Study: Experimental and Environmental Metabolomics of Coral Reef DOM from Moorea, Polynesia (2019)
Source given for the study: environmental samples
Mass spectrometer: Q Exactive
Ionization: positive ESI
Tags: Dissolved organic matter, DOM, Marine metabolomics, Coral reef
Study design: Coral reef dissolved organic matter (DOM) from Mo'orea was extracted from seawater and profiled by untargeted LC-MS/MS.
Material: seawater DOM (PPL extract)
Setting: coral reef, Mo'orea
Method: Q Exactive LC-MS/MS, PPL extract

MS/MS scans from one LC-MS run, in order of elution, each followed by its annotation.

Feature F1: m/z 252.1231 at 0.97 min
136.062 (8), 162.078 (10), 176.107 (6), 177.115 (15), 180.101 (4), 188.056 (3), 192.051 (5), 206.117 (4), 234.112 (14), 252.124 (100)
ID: Composition C13H18NO4+; not identified further. (p = 1.00).
Annotated peaks: m/z 176.107 C11H14NO+ | m/z 177.115 C11H15NO+• | m/z 180.101 C10H14NO2+ | m/z 206.117 C12H16NO2+ | m/z 234.112 C13H16NO3+ | m/z 252.124 C13H18NO4+ (precursor)

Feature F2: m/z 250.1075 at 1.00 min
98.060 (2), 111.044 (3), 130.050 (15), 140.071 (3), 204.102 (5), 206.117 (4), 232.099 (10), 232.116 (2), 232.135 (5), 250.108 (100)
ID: Composition C13H16NO4+; not identified further. (p = 0.99).
Annotated peaks: m/z 98.060 C5H8NO+ | m/z 111.044 C6H7O2+ | m/z 130.050 C5H8NO3+ | m/z 140.071 C7H10NO2+ | m/z 204.102 C12H14NO2+ | m/z 206.117 C12H16NO2+ | m/z 250.108 C13H16NO4+ (precursor)

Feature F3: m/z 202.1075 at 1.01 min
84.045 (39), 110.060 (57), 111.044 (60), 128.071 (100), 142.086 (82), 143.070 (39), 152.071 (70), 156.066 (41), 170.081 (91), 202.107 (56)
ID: Composition C9H16NO4+; not identified further. (p = 1.00).
Annotated peaks: m/z 84.045 C4H6NO+ | m/z 110.060 C6H8NO+ | m/z 111.044 C6H7O2+ | m/z 128.071 C6H10NO2+ | m/z 142.086 C7H12NO2+ | m/z 143.070 C7H11O3+ | m/z 152.071 C8H10NO2+ | m/z 156.066 C7H10NO3+ | m/z 170.081 C8H12NO3+ | m/z 202.107 C9H16NO4+ (precursor)

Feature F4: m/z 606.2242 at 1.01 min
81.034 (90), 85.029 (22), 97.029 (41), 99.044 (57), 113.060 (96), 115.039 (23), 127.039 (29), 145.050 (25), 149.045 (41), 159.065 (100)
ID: Ion formula probably C22H40NO18+. (p = 0.89).
Annotated peaks: m/z 81.034 C5H5O+ | m/z 85.029 C4H5O2+ | m/z 97.029 C5H5O2+ | m/z 99.044 C5H7O2+ | m/z 113.060 C6H9O2+ | m/z 115.039 C5H7O3+ | m/z 127.039 C6H7O3+ | m/z 145.050 C6H9O4+ | m/z 149.045 C5H9O5+ | m/z 159.065 C7H11O4+

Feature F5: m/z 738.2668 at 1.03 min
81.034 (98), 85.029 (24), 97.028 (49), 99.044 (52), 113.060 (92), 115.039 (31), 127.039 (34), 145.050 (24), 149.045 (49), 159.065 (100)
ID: Ion C27H48NO22+, likely [M+NH4]+ of C27H44O22; structure open. (p = 0.81).
Annotated peaks: m/z 81.034 C5H5O+ | m/z 85.029 C4H5O2+ | m/z 97.028 C5H5O2+ | m/z 99.044 C5H7O2+ | m/z 113.060 C6H9O2+ | m/z 115.039 C5H7O3+ | m/z 127.039 C6H7O3+ | m/z 145.050 C6H9O4+ | m/z 149.045 C5H9O5+ | m/z 159.065 C7H11O4+
